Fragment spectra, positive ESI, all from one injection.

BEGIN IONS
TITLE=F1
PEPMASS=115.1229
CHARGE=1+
55.0548 6 C4H7+ (loss of C2H8N2)
56.0500 13 C3H6N+ (loss of C3H9N)
57.0452 13 C2H5N2+ (loss of C4H10)
58.0656 8 C3H8N+ (loss of C3H7N)
59.0609 14 C2H7N2+ (loss of C4H8)
67.0295 10
70.0655 31 C4H8N+ (loss of C2H7N)
71.0607 8 C3H7N2+ (loss of C3H8)
72.0811 35 C4H10N+ (loss of C2H5N)
73.0400 8
73.0763 29 C3H9N2+ (loss of C3H6)
74.0478 8
74.0602 5
74.0967 69 C4H12N+ (loss of C2H3N)
75.0556 17
80.0497 5
85.0398 5
97.0761 50
98.0713 7
98.0965 14 C6H12N+ (loss of NH3)
100.1121 5
115.1231 100 precursor
END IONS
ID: Ion formula C6H15N2+; adduct and structure open. Class: Organonitrogen compounds. RT 8.1 min.

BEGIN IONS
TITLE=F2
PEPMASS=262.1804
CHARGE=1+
55.0377 1
57.0704 7 C4H9+
58.0656 26 C3H8N+
72.0563 1
124.0869 6
138.1028 3
161.0958 2 C11H13O+ (loss of C5H11NO)
164.1066 2 C10H14NO+ (loss of C6H10O)
189.0911 7 C12H13O2+ (loss of C4H11N)
207.0611 2
228.7763 2
262.1804 100 precursor
END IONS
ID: Ion formula C16H24NO2+; adduct and structure open. RT 8.1 min.

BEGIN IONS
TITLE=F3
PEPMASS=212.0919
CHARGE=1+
80.0497 20 C5H6N+ (loss of C5H8O4)
83.0856 20 C6H11+ (loss of C4H3NO4)
84.9600 24
88.0758 100 C4H10NO+ (loss of C6H4O3)
89.0600 24 C4H9O2+ (loss of C6H5NO2)
95.0856 23 C7H11+ (loss of C3H3NO4)
97.1012 20 C7H13+ (loss of C3HNO4)
107.0855 29 C8H11+ (loss of C2H3NO4)
111.0440 53 C6H7O2+ (loss of C4H7NO2)
123.0802 27 C8H11O+ (loss of C2H3NO3)
134.0601 67 C8H8NO+ (loss of C2H6O3)
142.1425 25
148.0757 48 C9H10NO+ (loss of CH2O2 + H2O)
149.0605 23 C9H9O2+ (loss of CH5NO2)
149.0711 27
170.1176 34
183.9124 25
185.0710 47
194.0813 62 C10H12NO3+ (loss of H2O)
195.1375 24
197.1181 21
212.0919 59 precursor
END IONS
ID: Ion formula C10H14NO4+; adduct and structure open. RT 9.1 min.
Candidates for C10H13NO4 [M+H]+, with the chance of each: CC12C(O)=NC(=O)C1(CO)C1CCC2O1 (5%) | methyldopa, CC(N)(Cc1ccc(O)c(O)c1)C(=O)O (5%) | CJ-14, COC(=O)c1ccc(C(O)C(C)O)cn1 (4%) | none of these (86%)

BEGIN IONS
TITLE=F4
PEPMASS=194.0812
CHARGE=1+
58.0656 43 C3H8N+ (loss of C7H4O3)
80.0496 27 C5H6N+ (loss of C5H6O3)
81.0336 27 C5H5O+ (loss of C5H7NO2)
89.0597 63 C4H9O2+ (loss of C6H3NO)
98.0600 22 C5H8NO+ (loss of C5H4O2)
125.9644 30
135.0441 88 C8H7O2+ (loss of C2H5NO)
138.0661 25
141.9704 30
148.0393 22 C8H6NO2+ (loss of C2H6O)
148.0759 36 C9H10NO+ (loss of CH2O2)
148.1119 23
149.0600 35 C9H9O2+ (loss of CH3NO)
149.0710 22
149.9615 38
150.0913 28 C9H12NO+ (loss of CO2)
151.0755 22 C9H11O2+ (loss of HNCO)
176.0708 51 C10H10NO2+ (loss of H2O)
176.1068 27
177.1021 29
178.0864 22
194.0815 100 precursor
END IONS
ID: Ion formula C10H12NO3+; adduct and structure open. RT 8.7 min.

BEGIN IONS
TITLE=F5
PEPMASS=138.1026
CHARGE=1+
55.0297 9 C2H3N2+ (loss of C5H9N)
55.0422 8
56.0136 6
56.0500 86 C3H6N+ (loss of C4H6N2)
57.0215 7
57.0453 14 C2H5N2+ (loss of C5H7N)
58.0293 35
81.0450 17 C4H5N2+ (loss of C3H7N)
82.0653 8 C5H8N+ (loss of C2H4N2)
83.0607 7 C4H7N2+ (loss of C3H5N)
95.0605 11 C5H7N2+ (loss of C2H5N)
96.0557 21 C4H6N3+ (loss of C3H6)
97.0397 5
97.0761 26 C5H9N2+ (loss of C2H3N)
98.0476 63
98.0713 73 C4H8N3+ (loss of C3H4)
99.0554 11
111.0918 9 C6H11N2+ (loss of HCN)
121.0761 17 C7H9N2+ (loss of NH3)
122.0714 42 C6H8N3+ (loss of CH4)
123.0917 5
138.1027 100 precursor
END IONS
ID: Ion formula C7H12N3+; adduct and structure open. RT 8.0 min.

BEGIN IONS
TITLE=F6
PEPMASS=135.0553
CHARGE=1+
53.0392 1 C4H5+ (loss of C3H2N2O)
55.9348 2
64.9276 2
72.0284 2
73.0286 4
74.0177 2
75.8960 1
80.0497 9 C5H6N+ (loss of C2HNO)
88.0758 3
91.0543 2
92.9497 2
93.0700 2
107.0604 34 C6H7N2+ (loss of CO)
123.9641 2
135.0553 100 precursor
END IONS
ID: Ion formula C7H7N2O+; adduct and structure open. RT 8.4 min.

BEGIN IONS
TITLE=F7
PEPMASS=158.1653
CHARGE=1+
55.9349 7
70.0655 31 C4H8N+ (loss of C4H12N2)
72.0811 100 C4H10N+ (loss of C4H10N2)
84.0809 8 C5H10N+ (loss of C3H10N2)
90.9768 19
95.0491 6
95.0854 9
98.0964 81 C6H12N+ (loss of C2H8N2)
100.0755 8
102.0915 6
112.0758 8
112.9666 7
113.9638 20
114.0913 8
115.1228 13 C6H15N2+ (loss of C2H5N)
117.9594 9
128.9508 9
130.9774 6
131.9742 18
135.9453 8
141.1386 28 C8H17N2+ (loss of NH3)
158.1653 12 precursor
END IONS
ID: Ion C8H20N3+, likely [M+H]+ of C8H19N3; structure open. RT 8.2 min.
Candidates for C8H19N3 [M+H]+, with the chance of each: 1,4,7-Triazacycloundecane, C1CCNCCNCCNC1 (50%) | 1,4,8-triazacycloundecane, C1CNCCCNCCNC1 (5%) | none of these (45%)

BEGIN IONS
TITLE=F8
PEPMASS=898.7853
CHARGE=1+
55.0548 18 C4H7+
57.0704 13 C4H9+
67.0546 67 C5H7+
69.0702 36 C5H9+
79.0545 29 C6H7+
81.0701 100 C6H9+
83.0857 33 C6H11+
91.0543 12 C7H7+
93.0700 32 C7H9+
95.0856 86 C7H11+
97.1013 25 C7H13+
105.0700 10 C8H9+
107.0856 25 C8H11+
109.1013 45 C8H13+
119.0855 11 C9H11+
121.1012 35 C9H13+
123.1169 20 C9H15+
133.1013 13 C10H13+
135.1168 25 C10H15+
149.1325 13 C11H17+
263.2372 10 C18H31O+
601.5195 14 C39H69O4+
END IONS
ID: Ion C57H104NO6+, likely [M+NH4]+ of C57H100O6; structure open. RT 8.2 min.

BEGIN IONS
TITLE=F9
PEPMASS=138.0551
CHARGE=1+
67.0546 29 C5H7+ (loss of C2HNO2)
70.9422 10
74.0967 11
81.0337 13 C5H5O+ (loss of C2H3NO)
81.0701 13
82.0654 35 C5H8N+ (loss of C2O2)
83.0493 36 C5H7O+ (loss of C2HNO)
93.0700 26
94.0652 15 C6H8N+ (loss of CO2)
95.0491 22 C6H7O+ (loss of HNCO)
96.0445 15 C5H6NO+ (loss of C2H2O)
97.0650 11
98.0602 10
109.0761 16
110.0601 51 C6H8NO+ (loss of CO)
111.9685 43
112.0392 10 C5H6NO2+ (loss of C2H2)
120.0809 11
121.0647 9
121.0761 38
122.0601 17
138.0550 100 precursor
END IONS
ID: Ion formula C7H8NO2+; adduct and structure open. RT 9.5 min.

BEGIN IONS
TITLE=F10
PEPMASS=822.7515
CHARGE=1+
55.0548 24 C4H7+
57.0704 93 C4H9+
67.0546 53 C5H7+
69.0703 54 C5H9+
71.0859 71 C5H11+
81.0701 84 C6H9+
83.0857 53 C6H11+
85.1013 29 C6H13+
93.0700 13 C7H9+
95.0856 100 C7H11+
97.1013 33 C7H13+
107.0856 16 C8H11+
109.1012 62 C8H13+
111.1168 15 C8H15+
121.1012 25 C9H13+
123.1169 26 C9H15+
135.1168 19 C10H15+
521.4567 14 C33H61O4+
522.4598 19
523.4714 31 C33H63O4+
524.4753 20
549.4856 18
END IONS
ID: Ion formula probably C51H100NO6+. RT 8.1 min.

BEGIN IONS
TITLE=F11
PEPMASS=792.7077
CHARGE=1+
55.0548 19 C4H7+
57.0704 62 C4H9+
67.0546 51 C5H7+
69.0703 33 C5H9+
71.0859 48 C5H11+
79.0545 9 C6H7+
81.0701 74 C6H9+
83.0857 43 C6H11+
85.1013 30 C6H13+
93.0700 13 C7H9+
95.0856 100 C7H11+
97.1013 22 C7H13+
107.0855 10 C8H11+
109.1012 46 C8H13+
121.1012 18 C9H13+
123.1169 18 C9H15+
135.1168 11 C10H15+
137.1327 9 C10H17+
183.1747 10 C12H23O+
493.4252 18 C31H57O4+
494.4290 8
495.4417 25 C31H59O4+
END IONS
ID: Ion formula probably C49H94NO6+. RT 8.1 min.

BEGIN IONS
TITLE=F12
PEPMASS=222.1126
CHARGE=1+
58.0656 57 C3H8N+ (loss of C9H8O3)
91.0543 18 C7H7+ (loss of C5H9NO3)
93.0700 30 C7H9+ (loss of C5H7NO3)
113.9637 19
119.0492 54 C8H7O+ (loss of C4H9NO2)
121.0650 21 C8H9O+ (loss of C4H7NO2)
135.0443 9 C8H7O2+ (loss of C4H9NO)
137.9642 14
141.9586 8
149.0235 17 C8H5O3+ (loss of C4H11N)
155.9749 31
156.9830 18
159.9695 11
162.8019 8
165.0548 34 C9H9O3+ (loss of C3H7N)
177.1032 8
177.9564 17
178.1229 41 C11H16NO+ (loss of CO2)
182.9027 9
200.9726 24
204.1391 8
222.1127 100 precursor
END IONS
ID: Ion formula C12H16NO3+; adduct and structure open. RT 8.6 min.

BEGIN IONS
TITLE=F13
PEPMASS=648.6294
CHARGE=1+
57.0704 3
252.2684 11 C17H34N+
264.2688 100 C18H34N+
265.2721 20
282.2793 10 C18H36NO+
END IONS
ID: Fragments are those of a ceramide. Mass fits Cer 18:1;O2/24:1, C42H81NO3, as [M+H]+. RT 8.0 min.

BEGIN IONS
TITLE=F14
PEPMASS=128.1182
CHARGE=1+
59.0609 24 C2H7N2+ (loss of C4H7N)
60.0449 13
70.0655 53 C4H8N+ (loss of C2H6N2)
83.0606 7 C4H7N2+ (loss of C2H7N)
85.0762 35 C4H9N2+ (loss of C2H5N)
86.0966 3
87.0918 8 C4H11N2+ (loss of C2H3N)
111.0918 100 C6H11N2+ (loss of NH3)
112.0952 8
128.1183 13 precursor
END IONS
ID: Ion formula C6H14N3+; adduct and structure open. RT 8.1 min.
Candidates for C6H13N3 [M+H]+, with the chance of each: 2-(2-methyl-4,5-dihydroimidazol-1-yl)ethanamine, CC1=NCCN1CCN (10%) | none of these (90%)

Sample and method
Acquired on: Q Exactive
Study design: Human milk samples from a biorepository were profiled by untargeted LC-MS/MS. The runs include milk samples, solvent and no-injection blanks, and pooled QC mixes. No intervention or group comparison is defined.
Run type: blank
Method: no injection blank
Keywords: Human milk, Breastmilk
